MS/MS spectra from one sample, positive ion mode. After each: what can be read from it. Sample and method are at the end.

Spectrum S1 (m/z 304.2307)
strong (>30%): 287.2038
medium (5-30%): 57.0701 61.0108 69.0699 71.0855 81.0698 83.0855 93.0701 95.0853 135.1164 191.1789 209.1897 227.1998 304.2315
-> The ion is C16H34NO2S+. Estimated probability 0.92. Elutes at 6.4 min.
Assigned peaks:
  304.2315: C16H34NO2S+ (precursor)
  287.2038: C16H31O2S+ loss of NH3
  227.1998: C14H27O2+ loss of C2H7NS
  209.1897: C14H25O+ loss of C2H9NOS
  191.1789: C14H23+
  135.1164: C10H15+
  95.0853: C7H11+
  93.0701: C7H9+
  83.0855: C6H11+
  81.0698: C6H9+
  71.0855: C5H11+
  69.0699: C5H9+
  61.0108: C2H5S+
  57.0701: C4H9+

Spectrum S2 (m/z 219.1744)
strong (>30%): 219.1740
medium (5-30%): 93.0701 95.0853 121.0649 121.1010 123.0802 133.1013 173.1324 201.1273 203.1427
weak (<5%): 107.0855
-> The ion is C15H23O+. Estimated probability 1.00. Elutes at 5.8 min.
Assigned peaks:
  219.1740: C15H23O+ (precursor)
  203.1427: C14H19O+ loss of CH4
  173.1324: C13H17+ loss of C2H6O
  133.1013: C10H13+ loss of C5H10O
  123.0802: C8H11O+ loss of C7H12
  121.1010: C9H13+ loss of C6H10O
  121.0649: C8H9O+ loss of C7H14
  107.0855: C8H11+
  95.0853: C7H11+
  93.0701: C7H9+

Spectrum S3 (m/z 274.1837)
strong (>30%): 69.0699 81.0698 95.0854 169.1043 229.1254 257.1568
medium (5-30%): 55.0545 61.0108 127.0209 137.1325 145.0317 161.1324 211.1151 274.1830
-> The ion is C14H28NO2S+. Estimated probability 0.93. Elutes at 5.6 min.
Assigned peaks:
  274.1830: C14H28NO2S+ (precursor)
  257.1568: C14H25O2S+ loss of NH3
  229.1254: C12H21O2S+ loss of C2H7N
  211.1151: C12H19OS+ loss of C2H9NO
  169.1043: C10H17S+
  161.1324: C12H17+
  145.0317: C6H9O2S+
  137.1325: C10H17+
  127.0209: C6H7OS+
  95.0854: C7H11+
  81.0698: C6H9+
  69.0699: C5H9+
  61.0108: C2H5S+
  55.0545: C4H7+

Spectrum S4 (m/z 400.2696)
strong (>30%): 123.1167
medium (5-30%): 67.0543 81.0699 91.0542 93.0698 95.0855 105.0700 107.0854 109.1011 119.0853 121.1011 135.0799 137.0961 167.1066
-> Likely formula C21H34O6 ([M+NH4]+, ion C21H38NO6+). Estimated probability 0.98. Elutes at 6.3 min.
Assigned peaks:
  167.1066: C10H15O2+
  137.0961: C9H13O+
  135.0799: C9H11O+
  123.1167: C9H15+
  121.1011: C9H13+
  119.0853: C9H11+
  109.1011: C8H13+
  107.0854: C8H11+
  105.0700: C8H9+
  95.0855: C7H11+
  93.0698: C7H9+
  91.0542: C7H7+
  81.0699: C6H9+
  67.0543: C5H7+

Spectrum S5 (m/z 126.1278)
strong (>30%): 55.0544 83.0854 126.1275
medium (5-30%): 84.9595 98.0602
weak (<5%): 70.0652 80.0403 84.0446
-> The ion is C8H16N+. Estimated probability 1.00. Elutes at 6.5 min.
Assigned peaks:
  126.1275: C8H16N+ (precursor)
  83.0854: C6H11+ loss of C2H5N
  70.0652: C4H8N+ loss of C4H8
  55.0544: C4H7+ loss of C4H9N

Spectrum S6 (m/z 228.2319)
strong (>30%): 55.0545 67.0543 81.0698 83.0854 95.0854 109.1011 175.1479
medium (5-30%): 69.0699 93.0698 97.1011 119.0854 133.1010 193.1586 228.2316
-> The ion is C14H30NO+. Estimated probability 0.97. Elutes at 5.9 min.
Assigned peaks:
  228.2316: C14H30NO+ (precursor)
  109.1011: C8H13+
  97.1011: C7H13+
  95.0854: C7H11+
  93.0698: C7H9+
  83.0854: C6H11+
  81.0698: C6H9+
  69.0699: C5H9+
  67.0543: C5H7+
  55.0545: C4H7+

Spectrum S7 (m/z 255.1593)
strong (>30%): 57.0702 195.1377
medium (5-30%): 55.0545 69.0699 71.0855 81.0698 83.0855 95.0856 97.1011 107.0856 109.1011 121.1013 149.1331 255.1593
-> The ion is C14H23O4+. Estimated probability 0.94. Elutes at 6.0 min.
Assigned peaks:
  255.1593: C14H23O4+ (precursor)
  195.1377: C12H19O2+ loss of C2H4O2
  149.1331: C11H17+
  121.1013: C9H13+
  109.1011: C8H13+
  107.0856: C8H11+
  97.1011: C7H13+
  95.0856: C7H11+
  83.0855: C6H11+
  81.0698: C6H9+
  71.0855: C5H11+
  69.0699: C5H9+
  57.0702: C4H9+
  55.0545: C4H7+

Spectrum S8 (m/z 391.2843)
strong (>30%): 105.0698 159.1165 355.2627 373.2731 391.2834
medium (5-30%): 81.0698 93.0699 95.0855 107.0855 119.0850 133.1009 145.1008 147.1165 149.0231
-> Likely formula C24H38O4 ([M+H]+, ion C24H39O4+). Likely class: Steroids and steroid derivatives. Estimated probability 0.79. Elutes at 5.8 min.
Candidates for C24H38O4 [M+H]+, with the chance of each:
  CC(CCC(=O)O)C1CCC2C3CC(=O)C4CC(O)CCC4(C)C3CCC12C, p=9%
  3beta,7beta-Dihydroxychol-5-en-24-oic Acid, CC(CCC(=O)O)C1CCC2C3C(O)C=C4CC(O)CCC4(C)C3CCC12C, p=5%
  not listed, p=86%
Assigned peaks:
  391.2834: C24H39O4+ (precursor)
  373.2731: C24H37O3+ loss of H2O
  355.2627: C24H35O2+ loss of 2 H2O
  159.1165: C12H15+
  149.0231: C8H5O3+
  147.1165: C11H15+
  145.1008: C11H13+
  133.1009: C10H13+
  119.0850: C9H11+
  107.0855: C8H11+
  105.0698: C8H9+
  95.0855: C7H11+
  93.0699: C7H9+
  81.0698: C6H9+

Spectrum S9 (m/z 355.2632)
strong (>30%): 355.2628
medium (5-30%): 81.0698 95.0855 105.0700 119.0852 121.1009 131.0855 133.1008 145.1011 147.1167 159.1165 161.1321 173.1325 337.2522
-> The ion is C24H35O2+. May be an in-source fragment. Estimated probability 1.00. Elutes at 5.6 min.
Assigned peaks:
  355.2628: C24H35O2+ (precursor)
  337.2522: C24H33O+ loss of H2O
  173.1325: C13H17+
  161.1321: C12H17+
  159.1165: C12H15+
  147.1167: C11H15+
  145.1011: C11H13+
  133.1008: C10H13+
  131.0855: C10H11+
  121.1009: C9H13+
  119.0852: C9H11+
  105.0700: C8H9+
  95.0855: C7H11+
  81.0698: C6H9+

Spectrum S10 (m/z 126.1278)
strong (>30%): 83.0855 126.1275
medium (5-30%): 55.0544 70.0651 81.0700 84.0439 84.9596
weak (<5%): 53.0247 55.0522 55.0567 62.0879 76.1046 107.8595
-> The ion is C8H16N+. Estimated probability 1.00. Elutes at 5.6 min.
Assigned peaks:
  126.1275: C8H16N+ (precursor)
  83.0855: C6H11+ loss of C2H5N
  81.0700: C6H9+ loss of C2H7N
  70.0651: C4H8N+ loss of C4H8
  55.0544: C4H7+ loss of C4H9N

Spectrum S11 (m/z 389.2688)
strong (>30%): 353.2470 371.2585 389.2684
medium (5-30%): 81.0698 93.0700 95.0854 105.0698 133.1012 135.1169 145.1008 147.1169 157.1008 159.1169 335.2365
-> The ion is C24H37O4+. Estimated probability 1.00. Elutes at 6.0 min.
Candidates, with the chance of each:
  CC(CCC(=O)O)C1CCC2C3C(=O)C(O)C4CC(O)CCC4(C)C3CCC12C as [M+H-H2O]+, p=30%
  9(11),(5beta)-Cholenic acid-3alpha-ol-12-one, CC(CCC(=O)O)C1CCC2C3CCC4CC(O)CCC4(C)C3=CC(=O)C12C as [M+H]+, p=7%
  3beta-Hydroxy-11-oxo-5beta-chol-8-en-24-oic Acid, CC(CCC(=O)O)C1CCC2C3=C(C(=O)CC21C)C1(C)CCC(O)CC1CC3 as [M+H]+, p=5%
  3,6-Diketocholanic acid, CC(CCC(=O)O)C1CCC2C3CC(=O)C4CC(=O)CCC4(C)C3CCC12C as [M+H]+, p=4%
  not listed, p=54%
Assigned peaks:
  389.2684: C24H37O4+ (precursor)
  371.2585: C24H35O3+ loss of H2O
  353.2470: C24H33O2+ loss of 2 H2O
  335.2365: C24H31O+ loss of 3 H2O
  159.1169: C12H15+
  157.1008: C12H13+
  147.1169: C11H15+
  145.1008: C11H13+
  135.1169: C10H15+
  133.1012: C10H13+
  105.0698: C8H9+
  95.0854: C7H11+
  93.0700: C7H9+
  81.0698: C6H9+

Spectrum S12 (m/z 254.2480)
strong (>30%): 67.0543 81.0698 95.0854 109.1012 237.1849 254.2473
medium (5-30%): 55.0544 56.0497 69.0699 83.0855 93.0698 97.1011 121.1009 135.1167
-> The ion is C16H32NO+. Estimated probability 1.00. Elutes at 6.3 min.
Assigned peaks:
  254.2473: C16H32NO+ (precursor)
  135.1167: C10H15+
  121.1009: C9H13+
  109.1012: C8H13+
  97.1011: C7H13+
  95.0854: C7H11+
  93.0698: C7H9+
  83.0855: C6H11+
  81.0698: C6H9+
  69.0699: C5H9+
  67.0543: C5H7+
  56.0497: C3H6N+
  55.0544: C4H7+

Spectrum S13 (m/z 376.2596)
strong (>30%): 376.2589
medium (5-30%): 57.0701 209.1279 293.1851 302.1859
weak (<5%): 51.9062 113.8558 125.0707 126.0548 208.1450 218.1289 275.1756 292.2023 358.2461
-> The ion is C21H34N3O3+. Estimated probability 0.97. Elutes at 6.4 min.
Assigned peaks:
  376.2589: C21H34N3O3+ (precursor)
  302.1859: C17H24N3O2+ loss of C4H10O
  293.1851: C16H25N2O3+ loss of C5H9N
  292.2023: C16H26N3O2+ loss of C5H8O
  275.1756: C16H23N2O2+
  218.1289: C12H16N3O+
  209.1279: C11H17N2O2+
  208.1450: C11H18N3O+
  126.0548: C6H8NO2+
  125.0707: C6H9N2O+
  57.0701: C4H9+

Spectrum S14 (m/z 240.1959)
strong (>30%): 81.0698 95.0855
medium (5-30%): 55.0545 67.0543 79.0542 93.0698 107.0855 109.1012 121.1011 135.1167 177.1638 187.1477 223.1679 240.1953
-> The ion is C14H26NO2+. Estimated probability 0.99. Elutes at 6.0 min.
Assigned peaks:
  240.1953: C14H26NO2+ (precursor)
  187.1477: C14H19+ loss of 2 H2O + NH3
  177.1638: C13H21+ loss of CH5NO2
  135.1167: C10H15+
  121.1011: C9H13+
  109.1012: C8H13+
  107.0855: C8H11+
  95.0855: C7H11+
  93.0698: C7H9+
  81.0698: C6H9+
  79.0542: C6H7+
  67.0543: C5H7+
  55.0545: C4H7+

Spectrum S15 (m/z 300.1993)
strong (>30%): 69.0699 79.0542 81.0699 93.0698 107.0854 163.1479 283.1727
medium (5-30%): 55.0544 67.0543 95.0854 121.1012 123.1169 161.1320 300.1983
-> The ion is C16H30NO2S+. Estimated probability 0.93. Elutes at 5.9 min.
Assigned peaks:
  300.1983: C16H30NO2S+ (precursor)
  283.1727: C16H27O2S+ loss of NH3
  163.1479: C12H19+
  161.1320: C12H17+
  123.1169: C9H15+
  121.1012: C9H13+
  107.0854: C8H11+
  95.0854: C7H11+
  93.0698: C7H9+
  81.0699: C6H9+
  79.0542: C6H7+
  69.0699: C5H9+
  67.0543: C5H7+
  55.0544: C4H7+

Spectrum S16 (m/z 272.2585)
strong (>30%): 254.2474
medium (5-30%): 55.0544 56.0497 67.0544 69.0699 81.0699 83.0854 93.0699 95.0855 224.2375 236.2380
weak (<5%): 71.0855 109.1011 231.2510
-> Level 3: related to the [M+H]+ ion of 1-(hydroxyamino)pentadecan-2-ol, CCCCCCCCCCCCCC(O)CNO, with +C (+12.0000 Da). Likely C16H33NO2, observed as [M+H]+. The link is tentative. Elutes at 6.3 min.
Assigned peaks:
  254.2474: C16H32NO+ loss of H2O
  224.2375: C15H30N+ loss of CH4O2
  109.1011: C8H13+
  95.0855: C7H11+
  93.0699: C7H9+
  83.0854: C6H11+
  81.0699: C6H9+
  71.0855: C5H11+
  69.0699: C5H9+
  67.0544: C5H7+
  56.0497: C3H6N+
  55.0544: C4H7+

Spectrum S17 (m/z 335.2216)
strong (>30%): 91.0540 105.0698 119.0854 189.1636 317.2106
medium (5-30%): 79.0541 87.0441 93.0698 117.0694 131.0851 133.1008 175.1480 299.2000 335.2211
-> The ion is C20H31O4+. Estimated probability 1.00. Elutes at 5.9 min.
Assigned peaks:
  335.2211: C20H31O4+ (precursor)
  317.2106: C20H29O3+ loss of H2O
  299.2000: C20H27O2+ loss of 2 H2O
  189.1636: C14H21+
  175.1480: C13H19+
  133.1008: C10H13+
  131.0851: C10H11+
  119.0854: C9H11+
  117.0694: C9H9+
  105.0698: C8H9+
  93.0698: C7H9+
  91.0540: C7H7+
  87.0441: C4H7O2+
  79.0541: C6H7+

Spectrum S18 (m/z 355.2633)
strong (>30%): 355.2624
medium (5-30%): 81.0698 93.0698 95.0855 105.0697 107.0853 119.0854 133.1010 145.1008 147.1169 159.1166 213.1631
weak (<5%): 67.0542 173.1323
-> The ion is C24H35O2+. Likely class: Steroids and steroid derivatives. Estimated probability 1.00. Elutes at 6.1 min.
Assigned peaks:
  355.2624: C24H35O2+ (precursor)
  213.1631: C16H21+
  173.1323: C13H17+
  159.1166: C12H15+
  147.1169: C11H15+
  145.1008: C11H13+
  133.1010: C10H13+
  119.0854: C9H11+
  107.0853: C8H11+
  105.0697: C8H9+
  95.0855: C7H11+
  93.0698: C7H9+
  81.0698: C6H9+
  67.0542: C5H7+

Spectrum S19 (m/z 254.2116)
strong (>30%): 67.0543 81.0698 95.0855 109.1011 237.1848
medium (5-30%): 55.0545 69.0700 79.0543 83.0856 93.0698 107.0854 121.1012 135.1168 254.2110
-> The ion is C15H28NO2+. Estimated probability 1.00. Elutes at 6.3 min.
Assigned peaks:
  254.2110: C15H28NO2+ (precursor)
  237.1848: C15H25O2+ loss of NH3
  135.1168: C10H15+
  121.1012: C9H13+
  109.1011: C8H13+
  107.0854: C8H11+
  95.0855: C7H11+
  93.0698: C7H9+
  83.0856: C6H11+
  81.0698: C6H9+
  79.0543: C6H7+
  69.0700: C5H9+
  67.0543: C5H7+
  55.0545: C4H7+

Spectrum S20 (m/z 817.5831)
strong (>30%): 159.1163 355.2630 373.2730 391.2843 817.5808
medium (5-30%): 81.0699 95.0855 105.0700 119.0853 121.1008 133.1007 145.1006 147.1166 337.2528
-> The ion is C48H81O10+. Estimated probability 1.00. Elutes at 5.8 min.
Assigned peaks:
  817.5808: C48H81O10+ (precursor)
  391.2843: C24H39O4+
  373.2730: C24H37O3+
  355.2630: C24H35O2+
  337.2528: C24H33O+
  159.1163: C12H15+
  147.1166: C11H15+
  145.1006: C11H13+
  133.1007: C10H13+
  121.1008: C9H13+
  119.0853: C9H11+
  105.0700: C8H9+
  95.0855: C7H11+
  81.0699: C6H9+

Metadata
Species: Mus musculus
Acquired on: Q Exactive
Title: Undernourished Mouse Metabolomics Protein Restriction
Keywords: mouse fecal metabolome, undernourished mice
